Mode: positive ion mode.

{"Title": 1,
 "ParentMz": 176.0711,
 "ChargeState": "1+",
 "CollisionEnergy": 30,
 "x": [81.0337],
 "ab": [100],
 "annotation": ["C5H5O+"]}
Call: Ion formula C10H10NO2+; adduct and structure open. (p = 0.98). Retention time: 4.6 min.

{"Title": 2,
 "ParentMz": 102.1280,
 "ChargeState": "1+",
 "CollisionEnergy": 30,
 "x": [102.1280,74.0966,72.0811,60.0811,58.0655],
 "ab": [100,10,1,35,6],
 "annotation": ["C6H16N+ (precursor)","C4H12N+","","C3H10N+","C3H8N+"]}
Call: Ion formula C6H16N+; adduct and structure open. Likely class: Organonitrogen compounds. (p = 1.00). Retention time: 4.7 min.

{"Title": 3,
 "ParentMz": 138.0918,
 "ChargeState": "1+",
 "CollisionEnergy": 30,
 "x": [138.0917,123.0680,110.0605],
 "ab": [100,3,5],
 "annotation": ["C8H12NO+ (precursor)","C7H9NO+•","C6H8NO+"]}
Call: Ion C8H12NO+, likely [M+H]+ of C8H11NO; structure open. (p = 0.97). Retention time: 4.7 min.
Possible structures for C8H11NO [M+H]+ (probability): p-phenetidine, CCOc1ccc(N)cc1 (7%); o-phenetidine, CCOc1ccccc1N (3%); none of these (90%)

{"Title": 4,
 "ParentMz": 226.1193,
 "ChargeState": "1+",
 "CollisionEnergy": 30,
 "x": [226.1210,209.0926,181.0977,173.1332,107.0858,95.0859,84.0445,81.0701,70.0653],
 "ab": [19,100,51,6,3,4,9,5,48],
 "annotation": ["C10H16N3O3+ (precursor)","C10H13N2O3+","C9H13N2O2+","","","C7H11+","C4H6NO+","C6H9+","C4H8N+"]}
Call: Ion C10H16N3O3+, likely [M+H]+ of C10H15N3O3; structure open. Likely class: Carboxylic acids and derivatives. (p = 0.85). Retention time: 4.6 min.
Possible structures for C10H15N3O3 [M+H]+ (probability): NC(=O)CCC1NC(=O)C2CCCN2C1=O (in silico) (20%); NC(=O)C1CCC(=O)N2CCCC2C(=O)N1 (4%); NC(=O)C1CCCN1C(=O)C1CCC(=O)N1 (3%); none of these (73%)

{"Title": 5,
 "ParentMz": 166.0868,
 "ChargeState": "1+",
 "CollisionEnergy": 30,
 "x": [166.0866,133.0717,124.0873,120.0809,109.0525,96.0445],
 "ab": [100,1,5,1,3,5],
 "annotation": ["C9H12NO2+ (precursor)","","","C8H10N+","C6H7NO+•","C5H6NO+"]}
Call: Ion formula C9H12NO2+; adduct and structure open. (p = 0.98). Retention time: 4.7 min.

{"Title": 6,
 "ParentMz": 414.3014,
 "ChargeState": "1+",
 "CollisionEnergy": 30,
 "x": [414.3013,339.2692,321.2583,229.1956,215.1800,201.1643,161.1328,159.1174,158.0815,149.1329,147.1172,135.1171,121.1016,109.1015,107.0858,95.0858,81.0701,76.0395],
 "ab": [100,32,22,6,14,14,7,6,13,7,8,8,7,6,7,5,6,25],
 "annotation": ["C26H40NO3+ (precursor)","C24H35O+","C24H33+","C17H25+","C16H23+","C15H21+","C12H17+","C12H15+","C7H12NO3+","C11H17+","C11H15+","C10H15+","C9H13+","C8H13+","C8H11+","C7H11+","C6H9+","C2H6NO2+"]}
Call: Ion formula C26H40NO3+; adduct and structure open. Likely class: Steroids and steroid derivatives. (p = 1.00). Retention time: 4.7 min.

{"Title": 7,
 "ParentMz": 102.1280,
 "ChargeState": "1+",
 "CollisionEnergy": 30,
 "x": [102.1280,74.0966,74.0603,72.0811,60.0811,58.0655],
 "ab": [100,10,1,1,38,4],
 "annotation": ["C6H16N+ (precursor)","C4H12N+","","","C3H10N+","C3H8N+"]}
Call: Ion formula C6H16N+; adduct and structure open. Likely class: Organonitrogen compounds. (p = 1.00). Retention time: 4.7 min.

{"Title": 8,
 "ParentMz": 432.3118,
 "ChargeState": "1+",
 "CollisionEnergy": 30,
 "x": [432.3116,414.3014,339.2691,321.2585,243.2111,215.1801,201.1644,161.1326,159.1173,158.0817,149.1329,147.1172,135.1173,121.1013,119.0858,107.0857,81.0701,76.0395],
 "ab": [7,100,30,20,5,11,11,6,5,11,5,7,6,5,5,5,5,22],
 "annotation": ["C26H42NO4+ (precursor)","C26H40NO3+","C24H35O+","C24H33+","C18H27+","C16H23+","C15H21+","C12H17+","C12H15+","C7H12NO3+","C11H17+","C11H15+","C10H15+","C9H13+","C9H11+","C8H11+","C6H9+","C2H6NO2+"]}
Call: Ion formula C26H42NO4+; adduct and structure open. (p = 1.00). Retention time: 4.7 min.

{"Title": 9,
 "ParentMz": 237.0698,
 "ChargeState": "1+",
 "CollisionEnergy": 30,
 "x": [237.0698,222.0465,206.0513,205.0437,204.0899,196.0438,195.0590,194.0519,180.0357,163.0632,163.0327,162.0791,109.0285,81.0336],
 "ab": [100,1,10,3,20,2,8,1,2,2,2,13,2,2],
 "annotation": ["C11H13N2O2S+ (precursor)","","C10H10N2OS+•","C10H9N2OS+","C11H12N2O2+•","C9H10NO2S+","C9H11N2OS+","","","C9H9NO2+•","C8H7N2S+","C9H10N2O+•","C6H5O2+","C5H5O+"]}
Call: Ion C11H13N2O2S+, likely [M+H]+ of C11H12N2O2S; structure open. (p = 0.81). Retention time: 4.6 min.

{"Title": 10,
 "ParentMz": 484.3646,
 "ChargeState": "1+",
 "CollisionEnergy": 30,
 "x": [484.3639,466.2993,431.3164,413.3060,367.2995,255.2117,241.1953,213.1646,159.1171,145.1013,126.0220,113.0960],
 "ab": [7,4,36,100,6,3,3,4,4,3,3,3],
 "annotation": ["C27H50NO6+ (precursor)","","C27H43O4+","C27H41O3+","C26H39O+","","","C16H21+","","","",""]}
Call: CC(CCCC(CO)C(=O)O)C1CCC2C3C(O)CC4CC(O)CCC4(C)C3CC(O)C12C or a close isomer (C27H46O6, [M+NH4]+). Likely class: Steroids and steroid derivatives. (p = 0.93). Retention time: 4.7 min.
Possible structures for C27H46O6 [M+NH4]+ (probability): CC(CCC(O)C(C)C(=O)O)C1CCC2C3C(O)CC4CC(O)CCC4(C)C3CC(O)C12C (24%); CC(CCCC(CO)C(=O)O)C1CCC2C3C(O)CC4CC(O)CCC4(C)C3CC(O)C12C (13%); CC(CC(O)CC(C)C1CCC2C3C(O)CC4CC(O)CCC4(C)C3CC(O)C12C)C(=O)O (4%); CC(CCCC(C)C1CCC2C3C(O)CC4CC(O)C(O)CC4(C)C3CC(O)C12C)C(=O)O (3%); none of these (56%)

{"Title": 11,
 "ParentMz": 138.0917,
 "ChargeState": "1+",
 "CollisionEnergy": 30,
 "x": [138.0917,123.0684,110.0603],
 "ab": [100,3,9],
 "annotation": ["C8H12NO+ (precursor)","C7H9NO+•","C6H8NO+"]}
Call: Ion C8H12NO+, likely [M+H]+ of C8H11NO; structure open. (p = 0.97). Retention time: 4.6 min.
Possible structures for C8H11NO [M+H]+ (probability): p-phenetidine, CCOc1ccc(N)cc1 (7%); o-phenetidine, CCOc1ccccc1N (3%); none of these (90%)

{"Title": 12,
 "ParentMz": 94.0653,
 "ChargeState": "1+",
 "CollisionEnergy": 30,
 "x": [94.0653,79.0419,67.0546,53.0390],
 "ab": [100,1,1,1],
 "annotation": ["C6H8N+ (precursor)","C5H5N+•","C5H7+","C4H5+"]}
Call: Ion formula C6H8N+; adduct and structure open. (p = 1.00). Retention time: 4.7 min.

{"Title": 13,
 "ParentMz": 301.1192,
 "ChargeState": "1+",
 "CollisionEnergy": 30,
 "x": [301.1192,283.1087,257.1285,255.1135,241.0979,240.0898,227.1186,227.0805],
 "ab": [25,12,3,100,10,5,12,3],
 "annotation": ["C16H17N2O4+ (precursor)","C16H15N2O3+","","C15H15N2O2+","C14H13N2O2+","","C14H15N2O+",""]}
Call: Ion C16H17N2O4+, likely [M+H]+ of C16H16N2O4; structure open. (p = 0.86). Retention time: 4.6 min.
Possible structures for C16H16N2O4 [M+H]+ (probability): C=CC1=C(C)C(=CC2=C(C)C(=CCC(=O)O)C(=O)N2)NC1=O (in silico) (5%); C=CC1=C(C)C(=O)NC1=CC1=C(C)C(=CCC(=O)O)C(=O)N1 (in silico) (5%); none of these (90%)

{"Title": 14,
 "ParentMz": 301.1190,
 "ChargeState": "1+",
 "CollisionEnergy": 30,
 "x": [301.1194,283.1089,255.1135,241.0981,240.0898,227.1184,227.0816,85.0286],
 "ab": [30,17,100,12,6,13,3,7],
 "annotation": ["C16H17N2O4+ (precursor)","C16H15N2O3+","C15H15N2O2+","C14H13N2O2+","","C14H15N2O+","","C4H5O2+"]}
Call: Ion C16H17N2O4+, likely [M+H]+ of C16H16N2O4; structure open. (p = 0.85). Retention time: 4.7 min.
Possible structures for C16H16N2O4 [M+H]+ (probability): C=CC1=C(C)C(=CC2=C(C)C(=CCC(=O)O)C(=O)N2)NC1=O (in silico) (5%); C=CC1=C(C)C(=O)NC1=CC1=C(C)C(=CCC(=O)O)C(=O)N1 (in silico) (5%); none of these (90%)

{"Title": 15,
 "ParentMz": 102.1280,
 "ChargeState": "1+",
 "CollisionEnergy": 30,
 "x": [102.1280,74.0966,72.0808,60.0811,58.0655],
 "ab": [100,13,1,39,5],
 "annotation": ["C6H16N+ (precursor)","C4H12N+","","C3H10N+","C3H8N+"]}
Call: Ion formula C6H16N+; adduct and structure open. Likely class: Organonitrogen compounds. (p = 1.00). Retention time: 4.6 min.

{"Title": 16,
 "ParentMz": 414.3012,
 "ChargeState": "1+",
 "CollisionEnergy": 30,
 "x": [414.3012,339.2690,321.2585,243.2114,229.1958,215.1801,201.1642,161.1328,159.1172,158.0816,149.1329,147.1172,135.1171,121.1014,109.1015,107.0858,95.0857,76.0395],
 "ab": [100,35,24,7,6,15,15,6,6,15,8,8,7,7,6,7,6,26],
 "annotation": ["C26H40NO3+ (precursor)","C24H35O+","C24H33+","C18H27+","C17H25+","C16H23+","C15H21+","C12H17+","C12H15+","C7H12NO3+","C11H17+","C11H15+","C10H15+","C9H13+","C8H13+","C8H11+","C7H11+","C2H6NO2+"]}
Call: Ion formula C26H40NO3+; adduct and structure open. Likely class: Steroids and steroid derivatives. (p = 1.00). Retention time: 4.6 min.

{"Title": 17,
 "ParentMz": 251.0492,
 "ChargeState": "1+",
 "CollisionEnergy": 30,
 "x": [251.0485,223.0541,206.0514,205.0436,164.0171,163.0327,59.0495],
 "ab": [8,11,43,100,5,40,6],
 "annotation": ["C11H11N2O3S+ (precursor)","C10H11N2O2S+","C10H10N2OS+•","C10H9N2OS+","C8H6NOS+","C8H7N2S+","C3H7O+"]}
Call: Ion C11H11N2O3S+, likely [M+H]+ of C11H10N2O3S; structure open. (p = 0.86). Retention time: 4.6 min.

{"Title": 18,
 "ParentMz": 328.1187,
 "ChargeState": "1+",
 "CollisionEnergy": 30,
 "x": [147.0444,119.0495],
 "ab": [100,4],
 "annotation": ["C9H7O2+","C8H7O+"]}
Call: Ion formula C18H18NO5+; adduct and structure open. (p = 0.99). Retention time: 4.7 min.

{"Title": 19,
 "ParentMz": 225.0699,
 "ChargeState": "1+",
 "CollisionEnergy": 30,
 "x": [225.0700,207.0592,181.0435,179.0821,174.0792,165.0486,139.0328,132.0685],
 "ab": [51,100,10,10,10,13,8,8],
 "annotation": ["C10H13N2O2S+ (precursor)","C10H11N2OS+","C8H9N2OS+","C9H11N2O2+","","C8H9N2S+","C6H7N2S+",""]}
Call: Ion C10H13N2O2S+, likely [M+H]+ of C10H12N2O2S; structure open. Likely class: Benzothiazines. (p = 0.72). Retention time: 4.7 min.

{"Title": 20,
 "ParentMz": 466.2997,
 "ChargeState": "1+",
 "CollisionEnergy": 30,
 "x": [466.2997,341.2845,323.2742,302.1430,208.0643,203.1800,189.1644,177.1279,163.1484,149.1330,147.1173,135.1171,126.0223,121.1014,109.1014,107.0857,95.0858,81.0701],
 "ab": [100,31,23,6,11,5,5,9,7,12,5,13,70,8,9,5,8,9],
 "annotation": ["C26H44NO4S+ (precursor)","C24H37O+","C24H35+","C14H24NO4S+","C7H14NO4S+","C15H23+","C14H21+","C12H17O+","C12H19+","C11H17+","C11H15+","C10H15+","C2H8NO3S+","C9H13+","C8H13+","C8H11+","C7H11+","C6H9+"]}
Call: Ion formula C26H44NO4S+; adduct and structure open. Likely class: Steroids and steroid derivatives. (p = 1.00). Retention time: 4.6 min.

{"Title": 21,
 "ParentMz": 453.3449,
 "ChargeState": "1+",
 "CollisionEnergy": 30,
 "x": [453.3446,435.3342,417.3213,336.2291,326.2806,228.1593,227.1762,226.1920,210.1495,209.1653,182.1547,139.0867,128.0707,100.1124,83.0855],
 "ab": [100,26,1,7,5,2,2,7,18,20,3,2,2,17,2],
 "annotation": ["C24H45N4O4+ (precursor)","C24H43N4O3+","","C18H30N3O3+","C18H36N3O2+","C12H22NO3+","C12H23N2O2+","C12H24N3O+","C12H20NO2+","C12H21N2O+","C11H20NO+","C7H11N2O+","C6H10NO2+","C6H14N+","C6H11+"]}
Call: Ion formula C24H45N4O4+; adduct and structure open. Likely class: Lactams. (p = 1.00). Retention time: 4.6 min.

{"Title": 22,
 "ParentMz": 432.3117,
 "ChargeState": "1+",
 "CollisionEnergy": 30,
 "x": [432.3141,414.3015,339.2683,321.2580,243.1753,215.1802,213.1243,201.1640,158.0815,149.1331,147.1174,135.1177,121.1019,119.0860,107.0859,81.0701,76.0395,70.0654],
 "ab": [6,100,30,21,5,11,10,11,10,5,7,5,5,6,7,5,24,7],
 "annotation": ["C26H42NO4+ (precursor)","C26H40NO3+","C24H35O+","C24H33+","","C16H23+","","C15H21+","C7H12NO3+ from *C(C)CCC(=O)NCC(=O)O","C11H17+","C11H15+","C10H15+","C9H13+","C9H11+","C8H11+","C6H9+","C2H6NO2+",""]}
Call: [M+H-H2O]+, C26H43NO5, C12C(O)CC3CC(O)CCC3(C)C1CCC1(C)C(C(C)CCC(=O)NCC(=O)O)CCC21, Glycoursodeoxycholic acid [level 2]. Compound class: Steroids and steroid derivatives. Retention time: 4.7 min.

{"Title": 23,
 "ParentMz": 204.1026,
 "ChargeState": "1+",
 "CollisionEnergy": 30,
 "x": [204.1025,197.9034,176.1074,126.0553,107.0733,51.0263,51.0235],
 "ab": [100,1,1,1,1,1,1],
 "annotation": ["C12H14NO2+ (precursor)","","C11H14NO+","C6H8NO2+","C7H9N+•","","C4H3+"]}
Call: Ion formula C12H14NO2+; adduct and structure open. (p = 0.98). Retention time: 4.7 min.

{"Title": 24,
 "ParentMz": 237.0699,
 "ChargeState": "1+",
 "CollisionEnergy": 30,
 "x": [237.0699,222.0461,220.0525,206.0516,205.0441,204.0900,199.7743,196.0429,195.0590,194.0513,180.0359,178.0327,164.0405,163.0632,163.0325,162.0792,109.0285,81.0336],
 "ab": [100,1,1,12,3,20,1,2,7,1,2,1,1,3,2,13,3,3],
 "annotation": ["C11H13N2O2S+ (precursor)","","","C10H10N2OS+•","C10H9N2OS+","C11H12N2O2+•","","C9H10NO2S+","C9H11N2OS+","","","C9H8NOS+","","C9H9NO2+•","C8H7N2S+","C9H10N2O+•","C6H5O2+","C5H5O+"]}
Call: Ion C11H13N2O2S+, likely [M+H]+ of C11H12N2O2S; structure open. (p = 0.81). Retention time: 4.7 min.

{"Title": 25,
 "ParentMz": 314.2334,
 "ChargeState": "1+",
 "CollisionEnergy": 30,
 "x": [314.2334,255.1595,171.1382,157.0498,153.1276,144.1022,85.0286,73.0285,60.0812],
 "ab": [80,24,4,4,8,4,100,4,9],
 "annotation": ["C17H32NO4+ (precursor)","C14H23O4+","","","C10H17O+","","C4H5O2+","","C3H10N+"]}
Call: [M]+ of CAR 10:1, C17H32NO4; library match, given at the level the spectrum supports. Belongs to acylcarnitine. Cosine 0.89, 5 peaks. Retention time: 4.6 min.

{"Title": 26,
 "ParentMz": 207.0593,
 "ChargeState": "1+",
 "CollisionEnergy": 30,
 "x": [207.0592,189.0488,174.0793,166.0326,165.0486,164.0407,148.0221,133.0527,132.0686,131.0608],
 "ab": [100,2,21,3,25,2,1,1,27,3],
 "annotation": ["C10H11N2OS+ (precursor)","C10H9N2S+","C10H10N2O+•","C8H8NOS+","C8H9N2S+","","C8H6NS+","","C8H8N2+•","C8H7N2+"]}
Call: Ion formula C10H11N2OS+; adduct and structure open. Likely class: Indoles and derivatives. (p = 1.00). Retention time: 4.6 min.

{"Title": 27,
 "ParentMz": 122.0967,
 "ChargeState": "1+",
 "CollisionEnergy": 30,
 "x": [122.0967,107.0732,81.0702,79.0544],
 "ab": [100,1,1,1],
 "annotation": ["C8H12N+ (precursor)","C7H9N+•","C6H9+","C6H7+"]}
Call: Ion formula C8H12N+; adduct and structure open. (p = 1.00). Retention time: 4.7 min.

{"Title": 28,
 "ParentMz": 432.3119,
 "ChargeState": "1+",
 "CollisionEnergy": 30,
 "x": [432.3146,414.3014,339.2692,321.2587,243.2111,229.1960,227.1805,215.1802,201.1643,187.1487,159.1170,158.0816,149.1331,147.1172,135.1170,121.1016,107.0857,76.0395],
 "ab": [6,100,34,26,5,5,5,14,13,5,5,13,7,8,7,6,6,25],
 "annotation": ["C26H42NO4+ (precursor)","C26H40NO3+","C24H35O+","C24H33+","C18H27+","C17H25+","C17H23+","C16H23+","C15H21+","C14H19+","C12H15+","C7H12NO3+","C11H17+","C11H15+","C10H15+","C9H13+","C8H11+","C2H6NO2+"]}
Call: Ion formula C26H42NO4+; adduct and structure open. Likely class: Steroids and steroid derivatives. (p = 1.00). Retention time: 4.6 min.

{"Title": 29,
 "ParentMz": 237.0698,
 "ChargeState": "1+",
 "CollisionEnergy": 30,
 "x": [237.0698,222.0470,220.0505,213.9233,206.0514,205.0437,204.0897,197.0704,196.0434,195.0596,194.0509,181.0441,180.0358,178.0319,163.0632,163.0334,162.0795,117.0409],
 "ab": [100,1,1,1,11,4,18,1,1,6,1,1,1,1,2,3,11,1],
 "annotation": ["C11H13N2O2S+ (precursor)","","","","C10H10N2OS+•","C10H9N2OS+","C11H12N2O2+•","","C9H10NO2S+","C9H11N2OS+","","C8H9N2OS+","","C9H8NOS+","C9H9NO2+•","C8H7N2S+","C9H10N2O+•",""]}
Call: Ion C11H13N2O2S+, likely [M+H]+ of C11H12N2O2S; structure open. (p = 0.81). Retention time: 4.7 min.

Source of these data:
Organism or sample type: Homo sapiens
Acquired on: Thermo Q Exactive Plus Orbitrap
Material: jejunum lumen supernatant
Time: time point 11
Method: HILIC, positive mode
Sample: factor: Time point 11
Project: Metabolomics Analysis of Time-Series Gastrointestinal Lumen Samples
